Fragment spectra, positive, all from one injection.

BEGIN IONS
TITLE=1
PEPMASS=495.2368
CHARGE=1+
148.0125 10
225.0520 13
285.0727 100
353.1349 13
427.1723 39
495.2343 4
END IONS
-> Likely formula C27H36O7 ([M+Na]+, ion C27H36NaO7+). Class: Furofurans. Retention time: 6.9 min.
Candidates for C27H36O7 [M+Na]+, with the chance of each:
  50% Avertoxin A, CCC1OC2OC(C=CC=CC=Cc3oc(=O)cc(OCC=C(C)C)c3C)C(O)C2(C)C1(C)O
  6% C=CC(C)(C)Oc1ccc(C=CC(OC)=C(C)C(=COC)C(=O)OC)cc1OCC1OC1(C)C
  44% something else
Peak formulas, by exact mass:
  225.0520 = C12H10NaO3+
  427.1723 = C22H28NaO7+ loss of C5H8
  495.2343 = precursor

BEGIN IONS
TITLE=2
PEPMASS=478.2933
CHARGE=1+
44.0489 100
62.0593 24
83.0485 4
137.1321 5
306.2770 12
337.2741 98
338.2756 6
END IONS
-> Fragments are those of a lysophosphatidylethanolamine. Mass fits LPE 18:2, C23H44NO7P, as [M+H]+. Retention time: 7.0 min.
Peak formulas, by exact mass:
  44.0489 = C2H6N+
  62.0593 = C2H8NO+
  83.0485 = C5H7O+
  137.1321 = C10H17+
  306.2770 = C20H36NO+
  337.2741 = C21H37O3+

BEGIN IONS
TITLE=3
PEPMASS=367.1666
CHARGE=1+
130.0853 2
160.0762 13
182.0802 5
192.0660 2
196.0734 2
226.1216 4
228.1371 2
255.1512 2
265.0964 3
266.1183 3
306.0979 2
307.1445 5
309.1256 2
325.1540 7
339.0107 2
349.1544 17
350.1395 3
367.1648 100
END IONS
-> Likely formula C21H22N2O4 ([M+H]+, ion C21H23N2O4+). Class: Isoindoles and derivatives. Retention time: 7.0 min.
Candidates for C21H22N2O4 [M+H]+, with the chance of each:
  39% Speradine a, CC(=O)C1=C(O)C2C3C4C(=O)N(C)c5cccc(c54)CC3C(C)(C)N2C1=O
  61% something else
Peak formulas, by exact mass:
  130.0853 = C6H12NO2+
  160.0762 = C10H10NO+
  182.0802 = C9H12NO3+
  192.0660 = C10H10NO3+
  196.0734 = C10H12O4+•
  226.1216 = C15H16NO+
  228.1371 = C15H18NO+
  265.0964 = C16H13N2O2+
  266.1183 = C17H16NO2+
  306.0979 = C18H14N2O3+•
  307.1445 = C19H19N2O2+ loss of C2H4O2
  325.1540 = C19H21N2O3+ loss of C2H2O
  349.1544 = C21H21N2O3+ loss of H2O
  350.1395 = C21H20NO4+ loss of NH3
  367.1648 = precursor

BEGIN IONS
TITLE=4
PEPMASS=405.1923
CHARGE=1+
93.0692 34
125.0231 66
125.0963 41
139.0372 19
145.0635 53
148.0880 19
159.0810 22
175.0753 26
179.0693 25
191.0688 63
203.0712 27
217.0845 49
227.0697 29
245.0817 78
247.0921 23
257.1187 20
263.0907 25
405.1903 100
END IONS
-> Composition C22H29O7+; not identified further. Possibly formed in the source. Retention time: 7.0 min.
Peak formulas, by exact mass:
  93.0692 = C7H9+
  125.0231 = C6H5O3+
  125.0963 = C8H13O+
  145.0635 = C10H9O+
  148.0880 = C10H12O+•
  159.0810 = C11H11O+
  175.0753 = C11H11O2+
  179.0693 = C10H11O3+
  191.0688 = C11H11O3+
  217.0845 = C13H13O3+
  227.0697 = C14H11O3+
  245.0817 = C14H13O4+
  263.0907 = C14H15O5+
  405.1903 = precursor

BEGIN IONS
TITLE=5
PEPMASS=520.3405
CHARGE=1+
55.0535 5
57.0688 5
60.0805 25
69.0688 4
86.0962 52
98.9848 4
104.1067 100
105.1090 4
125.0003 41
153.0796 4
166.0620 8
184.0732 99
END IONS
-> lysophosphatidylcholine; LPC 18:2; C26H50NO7P; [M+H]+. Retention time: 7.0 min.
Peak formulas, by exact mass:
  55.0535 = C4H7+
  57.0688 = C4H9+
  60.0805 = C3H10N+
  69.0688 = C5H9+
  86.0962 = C5H12N+
  98.9848 = H4O4P+
  104.1067 = C5H14NO+
  125.0003 = C2H6O4P+
  166.0620 = C5H13NO3P+
  184.0732 = C5H15NO4P+

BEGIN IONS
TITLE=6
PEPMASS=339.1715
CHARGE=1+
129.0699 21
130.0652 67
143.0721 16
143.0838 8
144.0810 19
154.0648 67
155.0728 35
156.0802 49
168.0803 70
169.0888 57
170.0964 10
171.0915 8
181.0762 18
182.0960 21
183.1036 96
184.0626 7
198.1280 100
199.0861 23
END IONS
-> Likely formula C20H22N2O3 ([M+H]+, ion C20H23N2O3+). Retention time: 7.0 min.
Candidates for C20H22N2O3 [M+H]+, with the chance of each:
  30% CC(=O)C1=C(O)C(Cc2c[nH]c3cccc(CC=C(C)C)c23)N=C1O
  15% CC(O)=C1C(=O)C2C3C4CNc5cccc(c54)CC3C(C)(C)N2C1=O
  6% CC(=O)C1=C(O)C2c3c[nH]c4cccc(c34)CC2C(C)(C)N(C)C1=O
  49% something else
Peak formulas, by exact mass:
  129.0699 = C10H9+
  130.0652 = C9H8N+
  143.0721 = C10H9N+•
  144.0810 = C10H10N+
  154.0648 = C11H8N+
  155.0728 = C11H9N+•
  156.0802 = C11H10N+
  168.0803 = C12H10N+
  169.0888 = C12H11N+•
  170.0964 = C12H12N+
  181.0762 = C12H9N2+
  182.0960 = C13H12N+
  183.1036 = C13H13N+•
  198.1280 = C14H16N+
  199.0861 = C12H11N2O+

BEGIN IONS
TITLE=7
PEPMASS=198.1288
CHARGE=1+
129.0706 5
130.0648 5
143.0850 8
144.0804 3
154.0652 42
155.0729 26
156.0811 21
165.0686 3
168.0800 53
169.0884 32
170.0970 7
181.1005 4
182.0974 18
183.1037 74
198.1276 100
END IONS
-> Composition C14H16N+; not identified further. Retention time: 7.0 min.
Peak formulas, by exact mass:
  129.0706 = C10H9+ loss of C4H7N
  130.0648 = C9H8N+ loss of C5H8
  143.0850 = C11H11+ loss of C3H5N
  144.0804 = C10H10N+ loss of C4H6
  154.0652 = C11H8N+ loss of C3H8
  155.0729 = C11H9N+•
  156.0811 = C11H10N+ loss of C3H6
  168.0800 = C12H10N+ loss of C2H6
  169.0884 = C12H11N+•
  170.0970 = C12H12N+ loss of C2H4
  181.1005 = C14H13+ loss of NH3
  183.1037 = C13H13N+•
  198.1276 = precursor

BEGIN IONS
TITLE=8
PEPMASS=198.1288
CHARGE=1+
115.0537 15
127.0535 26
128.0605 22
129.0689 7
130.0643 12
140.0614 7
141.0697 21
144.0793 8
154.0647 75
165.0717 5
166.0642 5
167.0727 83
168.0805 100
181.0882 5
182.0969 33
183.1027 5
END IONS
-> Composition C14H16N+; not identified further. Retention time: 7.0 min.
Peak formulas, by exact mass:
  115.0537 = C9H7+ loss of C5H9N
  127.0535 = C10H7+ loss of C4H9N
  128.0605 = C10H8+•
  129.0689 = C10H9+ loss of C4H7N
  130.0643 = C9H8N+ loss of C5H8
  141.0697 = C11H9+ loss of C3H7N
  144.0793 = C10H10N+ loss of C4H6
  154.0647 = C11H8N+ loss of C3H8
  168.0805 = C12H10N+ loss of C2H6
  182.0969 = C13H12N+ loss of CH4

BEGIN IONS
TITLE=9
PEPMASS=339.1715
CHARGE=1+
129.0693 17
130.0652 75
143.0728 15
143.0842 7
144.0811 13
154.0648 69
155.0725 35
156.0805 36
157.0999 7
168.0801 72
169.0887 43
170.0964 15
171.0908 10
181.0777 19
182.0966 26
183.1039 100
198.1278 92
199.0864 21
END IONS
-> Likely formula C20H22N2O3 ([M+H]+, ion C20H23N2O3+). Retention time: 7.1 min.
Candidates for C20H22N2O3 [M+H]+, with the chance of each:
  30% CC(=O)C1=C(O)C(Cc2c[nH]c3cccc(CC=C(C)C)c23)N=C1O
  15% CC(O)=C1C(=O)C2C3C4CNc5cccc(c54)CC3C(C)(C)N2C1=O
  6% CC(=O)C1=C(O)C2c3c[nH]c4cccc(c34)CC2C(C)(C)N(C)C1=O
  49% something else
Peak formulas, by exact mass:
  129.0693 = C10H9+
  130.0652 = C9H8N+
  143.0728 = C10H9N+•
  143.0842 = C11H11+
  144.0811 = C10H10N+
  154.0648 = C11H8N+
  155.0725 = C11H9N+•
  156.0805 = C11H10N+
  157.0999 = C12H13+
  168.0801 = C12H10N+
  169.0887 = C12H11N+•
  170.0964 = C12H12N+
  182.0966 = C13H12N+
  183.1039 = C13H13N+•
  198.1278 = C14H16N+
  199.0864 = C12H11N2O+

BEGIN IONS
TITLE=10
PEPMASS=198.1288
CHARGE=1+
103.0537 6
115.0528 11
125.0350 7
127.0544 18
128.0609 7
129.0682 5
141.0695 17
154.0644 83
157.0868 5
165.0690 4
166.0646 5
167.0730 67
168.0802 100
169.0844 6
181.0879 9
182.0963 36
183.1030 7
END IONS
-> Composition C14H16N+; not identified further. Retention time: 7.1 min.
Peak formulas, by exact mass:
  103.0537 = C8H7+ loss of C6H9N
  115.0528 = C9H7+ loss of C5H9N
  127.0544 = C10H7+ loss of C4H9N
  129.0682 = C10H9+ loss of C4H7N
  141.0695 = C11H9+ loss of C3H7N
  154.0644 = C11H8N+ loss of C3H8
  168.0802 = C12H10N+ loss of C2H6
  182.0963 = C13H12N+ loss of CH4

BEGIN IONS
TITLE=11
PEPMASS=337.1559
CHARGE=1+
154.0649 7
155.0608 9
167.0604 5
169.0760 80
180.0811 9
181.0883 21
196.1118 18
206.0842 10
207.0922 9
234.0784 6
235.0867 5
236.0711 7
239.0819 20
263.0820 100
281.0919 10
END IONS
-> Likely formula C20H20N2O3 ([M+H]+, ion C20H21N2O3+). Retention time: 7.1 min.
Peak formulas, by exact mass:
  154.0649 = C11H8N+
  155.0608 = C10H7N2+
  167.0604 = C11H7N2+
  169.0760 = C11H9N2+
  180.0811 = C13H10N+
  181.0883 = C13H11N+•
  196.1118 = C14H14N+
  207.0922 = C14H11N2+
  235.0867 = C15H11N2O+
  236.0711 = C15H10NO2+
  239.0819 = C14H11N2O2+ loss of C6H10O
  263.0820 = C16H11N2O2+ loss of C4H10O
  281.0919 = C16H13N2O3+ loss of C4H8

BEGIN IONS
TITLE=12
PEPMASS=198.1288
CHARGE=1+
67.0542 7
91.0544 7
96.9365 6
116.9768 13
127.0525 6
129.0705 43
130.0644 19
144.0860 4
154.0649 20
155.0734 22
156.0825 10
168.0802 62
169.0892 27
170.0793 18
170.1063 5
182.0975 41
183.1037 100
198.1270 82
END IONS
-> Composition C14H16N+; not identified further. Retention time: 7.1 min.
Peak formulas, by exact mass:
  67.0542 = C5H7+
  91.0544 = C7H7+
  129.0705 = C10H9+ loss of C4H7N
  130.0644 = C9H8N+ loss of C5H8
  154.0649 = C11H8N+ loss of C3H8
  155.0734 = C11H9N+•
  168.0802 = C12H10N+ loss of C2H6
  169.0892 = C12H11N+•
  183.1037 = C13H13N+•
  198.1270 = precursor

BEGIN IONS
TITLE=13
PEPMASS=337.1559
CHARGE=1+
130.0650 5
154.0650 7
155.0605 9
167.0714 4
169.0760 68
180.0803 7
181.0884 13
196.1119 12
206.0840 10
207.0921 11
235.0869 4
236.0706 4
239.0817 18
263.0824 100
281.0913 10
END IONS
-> Likely formula C20H20N2O3 ([M+H]+, ion C20H21N2O3+). Retention time: 7.1 min.
Peak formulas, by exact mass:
  130.0650 = C9H8N+
  154.0650 = C11H8N+
  155.0605 = C10H7N2+
  169.0760 = C11H9N2+
  180.0803 = C13H10N+
  181.0884 = C13H11N+•
  196.1119 = C14H14N+
  206.0840 = C14H10N2+•
  207.0921 = C14H11N2+
  235.0869 = C15H11N2O+
  236.0706 = C15H10NO2+
  239.0817 = C14H11N2O2+ loss of C6H10O
  263.0824 = C16H11N2O2+ loss of C4H10O
  281.0913 = C16H13N2O3+ loss of C4H8

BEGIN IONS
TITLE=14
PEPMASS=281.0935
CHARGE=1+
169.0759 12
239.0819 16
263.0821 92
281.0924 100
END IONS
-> Composition C16H13N2O3+; not identified further. Retention time: 7.1 min.
Peak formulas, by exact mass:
  169.0759 = C11H9N2+
  239.0819 = C14H11N2O2+ loss of C2H2O
  263.0821 = C16H11N2O2+ loss of H2O
  281.0924 = precursor

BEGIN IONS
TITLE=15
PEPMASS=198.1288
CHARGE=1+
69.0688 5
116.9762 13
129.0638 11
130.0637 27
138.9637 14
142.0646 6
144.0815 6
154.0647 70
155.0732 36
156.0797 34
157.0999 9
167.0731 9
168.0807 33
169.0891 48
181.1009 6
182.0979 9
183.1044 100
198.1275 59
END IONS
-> Composition C14H16N+; not identified further. Retention time: 7.2 min.
Peak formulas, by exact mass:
  69.0688 = C5H9+
  130.0637 = C9H8N+ loss of C5H8
  142.0646 = C10H8N+ loss of C4H8
  144.0815 = C10H10N+ loss of C4H6
  154.0647 = C11H8N+ loss of C3H8
  155.0732 = C11H9N+•
  156.0797 = C11H10N+ loss of C3H6
  157.0999 = C12H13+ loss of C2H3N
  168.0807 = C12H10N+ loss of C2H6
  169.0891 = C12H11N+•
  181.1009 = C14H13+ loss of NH3
  183.1044 = C13H13N+•
  198.1275 = precursor

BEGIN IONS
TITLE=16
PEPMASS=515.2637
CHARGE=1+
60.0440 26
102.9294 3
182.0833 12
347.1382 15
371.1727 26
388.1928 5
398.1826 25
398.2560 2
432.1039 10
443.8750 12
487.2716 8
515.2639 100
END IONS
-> No confident match or formula. Retention time: 7.2 min.

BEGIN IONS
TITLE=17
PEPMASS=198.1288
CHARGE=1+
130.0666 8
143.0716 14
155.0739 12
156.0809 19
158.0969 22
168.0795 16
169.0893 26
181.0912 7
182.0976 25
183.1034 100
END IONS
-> Composition C14H16N+; not identified further. Retention time: 7.5 min.
Peak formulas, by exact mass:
  143.0716 = C10H9N+•
  156.0809 = C11H10N+ loss of C3H6
  158.0969 = C11H12N+ loss of C3H4
  168.0795 = C12H10N+ loss of C2H6
  169.0893 = C12H11N+•
  183.1034 = C13H13N+•

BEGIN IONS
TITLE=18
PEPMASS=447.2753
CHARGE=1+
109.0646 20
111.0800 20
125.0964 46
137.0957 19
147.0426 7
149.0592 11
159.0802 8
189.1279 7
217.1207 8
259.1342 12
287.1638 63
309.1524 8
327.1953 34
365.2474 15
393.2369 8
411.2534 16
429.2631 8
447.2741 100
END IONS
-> Ion formula probably C26H39O6+. Retention time: 7.7 min.
Peak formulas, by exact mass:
  109.0646 = C7H9O+
  111.0800 = C7H11O+
  125.0964 = C8H13O+
  137.0957 = C9H13O+
  147.0426 = C9H7O2+
  149.0592 = C9H9O2+
  159.0802 = C11H11O+
  189.1279 = C13H17O+
  217.1207 = C14H17O2+
  287.1638 = C18H23O3+
  327.1953 = C21H27O3+
  365.2474 = C25H33O2+ loss of CH6O4
  411.2534 = C26H35O4+ loss of 2 H2O
  429.2631 = C26H37O5+ loss of H2O
  447.2741 = precursor

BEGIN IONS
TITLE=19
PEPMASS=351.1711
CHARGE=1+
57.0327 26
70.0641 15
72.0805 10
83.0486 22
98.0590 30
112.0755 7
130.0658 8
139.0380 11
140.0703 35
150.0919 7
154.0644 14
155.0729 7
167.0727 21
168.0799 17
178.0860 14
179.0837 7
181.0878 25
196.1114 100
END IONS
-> Likely formula C21H22N2O3 ([M+H]+, ion C21H23N2O3+). Retention time: 7.8 min.
Peak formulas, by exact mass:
  57.0327 = C3H5O+
  70.0641 = C4H8N+
  72.0805 = C4H10N+
  83.0486 = C5H7O+
  98.0590 = C5H8NO+
  112.0755 = C6H10NO+
  130.0658 = C9H8N+
  139.0380 = C7H7O3+
  140.0703 = C7H10NO2+
  150.0919 = C9H12NO+
  154.0644 = C11H8N+
  167.0727 = C12H9N+•
  168.0799 = C12H10N+
  178.0860 = C10H12NO2+
  179.0837 = C14H11+
  181.0878 = C13H11N+•
  196.1114 = C14H14N+

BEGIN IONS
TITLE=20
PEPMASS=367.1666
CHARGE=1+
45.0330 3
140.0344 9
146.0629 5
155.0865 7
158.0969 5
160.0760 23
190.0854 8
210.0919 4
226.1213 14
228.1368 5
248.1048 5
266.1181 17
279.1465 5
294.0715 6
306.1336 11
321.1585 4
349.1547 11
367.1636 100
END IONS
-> Likely formula C21H22N2O4 ([M+H]+, ion C21H23N2O4+). Retention time: 7.8 min.
Candidates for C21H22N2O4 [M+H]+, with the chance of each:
  45% Speradine a, CC(=O)C1=C(O)C2C3C4C(=O)N(C)c5cccc(c54)CC3C(C)(C)N2C1=O
  55% something else
Peak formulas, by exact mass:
  45.0330 = C2H5O+
  140.0344 = C6H6NO3+
  158.0969 = C11H12N+
  160.0760 = C10H10NO+
  190.0854 = C11H12NO2+
  210.0919 = C14H12NO+
  226.1213 = C15H16NO+
  228.1368 = C15H18NO+
  248.1048 = C17H14NO+
  266.1181 = C17H16NO2+
  279.1465 = C18H19N2O+ loss of C3H4O3
  306.1336 = C19H18N2O2+•
  321.1585 = C20H21N2O2+ loss of CH2O2
  349.1547 = C21H21N2O3+ loss of H2O
  367.1636 = precursor

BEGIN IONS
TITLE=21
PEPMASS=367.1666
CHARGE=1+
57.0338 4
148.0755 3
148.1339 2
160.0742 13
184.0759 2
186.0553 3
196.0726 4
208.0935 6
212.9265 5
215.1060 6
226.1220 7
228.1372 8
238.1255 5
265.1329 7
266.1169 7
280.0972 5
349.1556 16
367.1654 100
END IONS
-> Likely formula C21H22N2O4 ([M+H]+, ion C21H23N2O4+). Retention time: 7.8 min.
Peak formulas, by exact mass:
  57.0338 = C3H5O+
  148.0755 = C9H10NO+
  160.0742 = C10H10NO+
  184.0759 = C12H10NO+
  186.0553 = C11H8NO2+
  196.0726 = C10H12O4+•
  215.1060 = C14H15O2+
  226.1220 = C15H16NO+
  228.1372 = C15H18NO+
  265.1329 = C17H17N2O+
  266.1169 = C17H16NO2+
  280.0972 = C17H14NO3+ loss of C4H9NO
  349.1556 = C21H21N2O3+ loss of H2O
  367.1654 = precursor

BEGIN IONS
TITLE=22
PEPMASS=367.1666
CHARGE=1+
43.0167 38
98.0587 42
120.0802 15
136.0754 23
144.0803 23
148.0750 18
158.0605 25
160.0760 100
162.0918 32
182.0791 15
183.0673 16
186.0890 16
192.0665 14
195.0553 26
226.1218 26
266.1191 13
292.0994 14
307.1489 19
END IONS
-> Ion formula probably C21H23N2O4+. Retention time: 7.8 min.
Peak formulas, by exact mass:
  43.0167 = C2H3O+
  98.0587 = C5H8NO+
  120.0802 = C8H10N+
  136.0754 = C8H10NO+
  144.0803 = C10H10N+
  148.0750 = C9H10NO+
  158.0605 = C10H8NO+
  160.0760 = C10H10NO+
  162.0918 = C10H12NO+
  183.0673 = C12H9NO+•
  192.0665 = C13H8N2+•
  195.0553 = C12H7N2O+
  226.1218 = C15H16NO+

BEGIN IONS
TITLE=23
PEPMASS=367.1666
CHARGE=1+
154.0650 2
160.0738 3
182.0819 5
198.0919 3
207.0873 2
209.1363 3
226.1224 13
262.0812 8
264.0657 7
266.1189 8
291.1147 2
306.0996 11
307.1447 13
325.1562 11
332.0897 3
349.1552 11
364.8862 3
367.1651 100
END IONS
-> Likely formula C21H22N2O4 ([M+H]+, ion C21H23N2O4+). Retention time: 7.8 min.
Candidates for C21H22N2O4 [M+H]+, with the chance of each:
  31% Speradine a, CC(=O)C1=C(O)C2C3C4C(=O)N(C)c5cccc(c54)CC3C(C)(C)N2C1=O
  69% something else
Peak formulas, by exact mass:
  154.0650 = C11H8N+
  182.0819 = C9H12NO3+
  198.0919 = C13H12NO+
  207.0873 = C11H13NO3+•
  226.1224 = C15H16NO+
  264.0657 = C16H10NO3+
  306.0996 = C18H14N2O3+•
  307.1447 = C19H19N2O2+ loss of C2H4O2
  349.1552 = C21H21N2O3+ loss of H2O
  367.1651 = precursor

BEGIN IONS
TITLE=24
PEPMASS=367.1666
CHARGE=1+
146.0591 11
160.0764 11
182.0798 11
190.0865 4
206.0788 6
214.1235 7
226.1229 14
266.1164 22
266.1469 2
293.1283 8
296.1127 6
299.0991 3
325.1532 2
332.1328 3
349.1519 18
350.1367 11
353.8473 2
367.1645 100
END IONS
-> Likely formula C21H22N2O4 ([M+H]+, ion C21H23N2O4+). Class: Isoindoles and derivatives. Retention time: 7.9 min.
Candidates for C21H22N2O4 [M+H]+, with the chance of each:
  38% Speradine a, CC(=O)C1=C(O)C2C3C4C(=O)N(C)c5cccc(c54)CC3C(C)(C)N2C1=O
  62% something else
Peak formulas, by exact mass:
  146.0591 = C9H8NO+
  160.0764 = C10H10NO+
  182.0798 = C9H12NO3+
  190.0865 = C11H12NO2+
  214.1235 = C14H16NO+
  226.1229 = C15H16NO+
  266.1164 = C17H16NO2+
  293.1283 = C18H17N2O2+ loss of C3H6O2
  296.1127 = C17H16N2O3+•
  325.1532 = C19H21N2O3+ loss of C2H2O
  349.1519 = C21H21N2O3+ loss of H2O
  350.1367 = C21H20NO4+ loss of NH3
  367.1645 = precursor

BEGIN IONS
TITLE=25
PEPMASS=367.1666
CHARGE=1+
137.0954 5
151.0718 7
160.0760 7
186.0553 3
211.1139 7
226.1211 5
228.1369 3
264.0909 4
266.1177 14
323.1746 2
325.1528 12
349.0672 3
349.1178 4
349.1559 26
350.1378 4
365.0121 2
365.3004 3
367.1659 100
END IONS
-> Ion formula probably C21H23N2O4+. Retention time: 7.9 min.
Candidates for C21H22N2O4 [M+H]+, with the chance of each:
  10% Speradine a, CC(=O)C1=C(O)C2C3C4C(=O)N(C)c5cccc(c54)CC3C(C)(C)N2C1=O
  90% something else
Peak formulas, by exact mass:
  137.0954 = C9H13O+
  151.0718 = C4H11N2O4+
  160.0760 = C10H10NO+
  186.0553 = C11H8NO2+
  226.1211 = C15H16NO+
  228.1369 = C15H18NO+
  266.1177 = C17H16NO2+
  323.1746 = C20H23N2O2+ loss of CO2
  325.1528 = C19H21N2O3+ loss of C2H2O
  349.1559 = C21H21N2O3+ loss of H2O
  350.1378 = C21H20NO4+ loss of NH3
  367.1659 = precursor

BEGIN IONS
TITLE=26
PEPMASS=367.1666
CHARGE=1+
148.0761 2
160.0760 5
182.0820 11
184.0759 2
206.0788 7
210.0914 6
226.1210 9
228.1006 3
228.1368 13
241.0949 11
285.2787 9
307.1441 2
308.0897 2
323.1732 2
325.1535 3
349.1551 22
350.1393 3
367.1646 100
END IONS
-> Likely formula C21H22N2O4 ([M+H]+, ion C21H23N2O4+). Retention time: 8.0 min.
Candidates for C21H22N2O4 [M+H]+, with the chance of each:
  45% Speradine a, CC(=O)C1=C(O)C2C3C4C(=O)N(C)c5cccc(c54)CC3C(C)(C)N2C1=O
  55% something else
Peak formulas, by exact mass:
  148.0761 = C9H10NO+
  160.0760 = C10H10NO+
  182.0820 = C12H10N2+•
  184.0759 = C12H10NO+
  210.0914 = C14H12NO+
  226.1210 = C15H16NO+
  228.1006 = C14H14NO2+
  228.1368 = C15H18NO+
  241.0949 = C14H13N2O2+
  307.1441 = C19H19N2O2+ loss of C2H4O2
  308.0897 = C18H14NO4+ loss of C3H9N
  323.1732 = C20H23N2O2+ loss of CO2
  325.1535 = C19H21N2O3+ loss of C2H2O
  349.1551 = C21H21N2O3+ loss of H2O
  350.1393 = C21H20NO4+ loss of NH3
  367.1646 = precursor

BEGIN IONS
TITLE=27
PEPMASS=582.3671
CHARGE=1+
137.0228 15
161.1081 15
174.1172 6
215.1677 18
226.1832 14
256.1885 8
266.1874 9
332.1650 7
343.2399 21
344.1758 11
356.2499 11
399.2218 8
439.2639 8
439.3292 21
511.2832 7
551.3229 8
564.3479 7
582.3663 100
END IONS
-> Unknown. Retention time: 8.1 min.

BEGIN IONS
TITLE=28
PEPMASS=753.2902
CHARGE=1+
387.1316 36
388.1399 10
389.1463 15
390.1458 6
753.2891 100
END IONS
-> No annotation. Retention time: 8.1 min.

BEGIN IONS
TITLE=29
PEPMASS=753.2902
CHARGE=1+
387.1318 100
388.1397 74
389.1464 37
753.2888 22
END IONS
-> No confident match or formula. Retention time: 8.1 min.

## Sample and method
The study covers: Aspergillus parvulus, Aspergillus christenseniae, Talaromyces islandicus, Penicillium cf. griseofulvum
Mass spectrometer: 6545 Q-TOF LC/MS
Study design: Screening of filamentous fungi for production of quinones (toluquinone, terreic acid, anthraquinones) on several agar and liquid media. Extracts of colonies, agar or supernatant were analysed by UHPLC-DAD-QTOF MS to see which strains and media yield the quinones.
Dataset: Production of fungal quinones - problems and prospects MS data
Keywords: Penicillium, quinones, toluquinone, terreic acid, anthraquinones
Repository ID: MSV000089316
